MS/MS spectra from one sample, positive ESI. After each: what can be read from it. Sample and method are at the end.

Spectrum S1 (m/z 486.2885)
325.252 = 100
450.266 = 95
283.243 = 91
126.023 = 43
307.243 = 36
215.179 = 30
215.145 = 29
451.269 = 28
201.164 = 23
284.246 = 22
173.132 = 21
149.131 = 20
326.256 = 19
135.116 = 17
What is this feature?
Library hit: C(CS(=O)(=O)O)NC(=O)CC(C)C1CCC2C3C(O)CC4CC(O)CCC4(C)C3CCC12C; C25H43NO6S; [M+H]+. Retention 262 s.
Peaks: m/z 450.266 C25H40NO4S+ loss of 2 H2O; m/z 325.252 C23H33O+; m/z 307.243 C23H31+; m/z 283.243 C21H31+; m/z 215.179 C16H23+; m/z 201.164 C15H21+; m/z 173.132 C13H17+; m/z 135.116 C10H15+; m/z 126.023 C2H8NO3S+

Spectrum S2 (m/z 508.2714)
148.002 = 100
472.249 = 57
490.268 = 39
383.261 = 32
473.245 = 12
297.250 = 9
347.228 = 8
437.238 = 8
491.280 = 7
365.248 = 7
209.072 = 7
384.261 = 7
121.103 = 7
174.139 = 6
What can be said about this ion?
C25H43NNaO6S+; most likely C25H43NO6S as [M+Na]+. No structure assigned. (p = 0.92). Retention 262 s.
Possible structures for C25H43NO6S [M+Na]+ (probability): CC(CC(=O)NCCS(=O)(=O)O)C1CCC2C3CCC4CC(O)CCC4(C)C3CC(O)C12C (in silico) (0.08); CC(CC(=O)NCCS(=O)(=O)O)C1CCC2C1C(C)CC1C2C(O)CC2CC(O)CCC21C (0.03); not listed (0.89)
Peaks: m/z 383.261 C22H39O3S+; m/z 365.248 C20H38NaO2S+

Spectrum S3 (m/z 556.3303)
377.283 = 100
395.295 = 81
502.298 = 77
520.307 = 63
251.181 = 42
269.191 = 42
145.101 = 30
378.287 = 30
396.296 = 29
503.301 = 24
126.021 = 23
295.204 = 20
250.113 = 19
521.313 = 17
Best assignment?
Level 3: related to the [M+H]+ ion of a known compound, CC(CCC(=O)NCCS(=O)(=O)O)C1CCC2C3C(O)CC4CC(=O)CCC4(C)C3CC(O)C12C, with +C3H6 (+42.0470 Da). Formula C29H49NO7S, [M+H]+. The link is tentative. Retention 270 s.
Peaks: m/z 520.307 C29H46NO5S+ loss of 2 H2O; m/z 502.298 C29H44NO4S+ loss of 3 H2O; m/z 395.295 C27H39O2+; m/z 377.283 C27H37O+; m/z 295.204 C21H27O+; m/z 269.191 C19H25O+; m/z 145.101 C11H13+

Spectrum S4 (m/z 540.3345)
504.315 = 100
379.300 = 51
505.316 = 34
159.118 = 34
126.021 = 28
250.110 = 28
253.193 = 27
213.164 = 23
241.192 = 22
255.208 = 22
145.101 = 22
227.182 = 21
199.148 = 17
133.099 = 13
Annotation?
Ion formula C29H50NO6S+; adduct and structure open. Class: Steroids and steroid derivatives. (p = 0.99). Retention 286 s.
Peaks: m/z 504.315 C29H46NO4S+ loss of 2 H2O; m/z 379.300 C27H39O+; m/z 250.110 C10H20NO4S+; m/z 227.182 C14H27S+; m/z 213.164 C16H21+; m/z 199.148 C15H19+; m/z 159.118 C12H15+; m/z 145.101 C11H13+; m/z 126.021 C2H8NO3S+

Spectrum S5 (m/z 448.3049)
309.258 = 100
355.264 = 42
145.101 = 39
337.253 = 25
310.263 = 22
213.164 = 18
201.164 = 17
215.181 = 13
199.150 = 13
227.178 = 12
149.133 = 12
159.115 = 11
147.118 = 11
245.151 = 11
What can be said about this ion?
Ion formula C26H42NO5+; adduct and structure open. (p = 1.00). Retention 287 s.
Peaks: m/z 355.264 C24H35O2+ loss of C2H7NO3; m/z 337.253 C24H33O+; m/z 309.258 C23H33+; m/z 213.164 C16H21+; m/z 201.164 C15H21+; m/z 149.133 C11H17+; m/z 145.101 C11H13+

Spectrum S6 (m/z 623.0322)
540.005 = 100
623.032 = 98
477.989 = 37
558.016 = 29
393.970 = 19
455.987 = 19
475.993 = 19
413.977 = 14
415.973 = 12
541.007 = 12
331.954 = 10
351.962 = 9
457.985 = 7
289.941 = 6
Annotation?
No confident match or formula. Retention 323 s.

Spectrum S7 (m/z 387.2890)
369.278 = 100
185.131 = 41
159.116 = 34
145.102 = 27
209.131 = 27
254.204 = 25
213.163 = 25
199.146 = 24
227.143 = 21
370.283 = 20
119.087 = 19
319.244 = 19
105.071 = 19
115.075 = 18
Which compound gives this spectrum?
Ion formula C25H39O3+; adduct and structure open. Another ion of the same compound would help confirm this. (p = 0.96). Retention 334 s.
Peaks: m/z 369.278 C25H37O2+ loss of H2O; m/z 227.143 C16H19O+; m/z 213.163 C16H21+; m/z 159.116 C12H15+; m/z 145.102 C11H13+; m/z 115.075 C6H11O2+; m/z 105.071 C8H9+

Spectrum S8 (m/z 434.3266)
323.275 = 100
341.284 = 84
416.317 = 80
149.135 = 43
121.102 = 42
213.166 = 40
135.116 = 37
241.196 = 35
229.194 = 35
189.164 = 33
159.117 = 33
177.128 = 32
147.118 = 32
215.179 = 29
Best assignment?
Level 3: C26H43NO4 | [M+H]+ | Glycolithocholic acid or isomer | CC(CCC(=O)NCC(=O)O)C1CCC2C3CCC4CC(O)CCC4(C)C3CCC12C. Retention 340 s.
Peaks: m/z 416.317 C26H42NO3+ loss of H2O; m/z 341.284 C24H37O+ loss of C2H7NO3; m/z 323.275 C24H35+; m/z 241.196 C18H25+; m/z 215.179 C16H23+; m/z 189.164 C14H21+; m/z 159.117 C12H15+; m/z 135.116 C10H15+; m/z 121.102 C9H13+

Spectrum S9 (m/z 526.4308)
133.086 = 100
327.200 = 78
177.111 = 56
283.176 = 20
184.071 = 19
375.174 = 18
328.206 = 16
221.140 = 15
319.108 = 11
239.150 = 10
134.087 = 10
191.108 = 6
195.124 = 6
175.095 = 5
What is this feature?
C27H60NO8+; most likely C27H56O8 as [M+NH4]+. No structure assigned. (p = 0.96). Retention 408 s.
Possible structures for C27H56O8 [M+NH4]+ (probability): CCCCCCCCCCCCCOCCOCCOCCOCCOCCOCCOCCO (0.17); CCCCCCCCCCCC(C)OCCOCCOCCOCCOCCOCCOCCO (in silico) (0.09); not listed (0.74)
Peaks: m/z 327.200 C14H31O8+; m/z 283.176 C12H27O7+; m/z 239.150 C10H23O6+; m/z 175.095 C8H15O4+

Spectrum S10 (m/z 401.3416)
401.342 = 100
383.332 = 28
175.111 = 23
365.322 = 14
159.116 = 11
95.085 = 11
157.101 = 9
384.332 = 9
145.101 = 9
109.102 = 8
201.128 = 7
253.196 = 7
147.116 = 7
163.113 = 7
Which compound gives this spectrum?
C27H45O2+; most likely C27H44O2 as [M+H]+. No structure assigned. (p = 0.94). Retention 478 s.
Possible structures for C27H44O2 [M+H]+ (probability): 7-Oxocholesterol, CC(C)CCCC(C)C1CCC2C3C(=O)C=C4CC(O)CCC4(C)C3CCC12C (0.30); CC(C)CCCC(C)C1CCC2C3C(C=O)=C4CC(O)CCC4(C)C3CCC12C (0.05); alfacalcidol, C=C1C(=CC=C2CCCC3(C)C2CCC3C(C)CCCC(C)C)CC(O)CC1O (0.05); not listed (0.60)
Peaks: m/z 401.342 precursor; m/z 383.332 C27H43O+ loss of H2O; m/z 201.128 C14H17O+; m/z 175.111 C12H15O+; m/z 159.116 C12H15+; m/z 157.101 C12H13+; m/z 147.116 C11H15+; m/z 145.101 C11H13+; m/z 109.102 C8H13+; m/z 95.085 C7H11+

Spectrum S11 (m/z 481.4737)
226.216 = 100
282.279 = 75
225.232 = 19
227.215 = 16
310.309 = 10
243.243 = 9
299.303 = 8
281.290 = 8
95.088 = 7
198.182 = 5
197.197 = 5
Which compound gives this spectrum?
C30H61N2O2+; most likely C30H60N2O2 as [M+H]+. No structure assigned. (p = 0.97). Retention 525 s.
Possible structures for C30H60N2O2 [M+H]+ (probability): CCCCCCCCCCCCCCCC(=O)NCCNC(=O)CCCCCCCCCCC (in silico) (0.18); not listed (0.82)
Peaks: m/z 310.309 C20H40NO+; m/z 282.279 C18H36NO+; m/z 243.243 C14H31N2O+; m/z 226.216 C14H28NO+; m/z 225.232 C14H29N2+

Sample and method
Species named by the depositors: Chordata
Instrument: maXis
Sample metadata: health: no disease reported; extract: methanol (100%); animal group: birds; method: C18 reverse phase, ESI positive, maXis Impact HD; material: feces (bile acid extract)
Project: TEST Bile Acids
MassIVE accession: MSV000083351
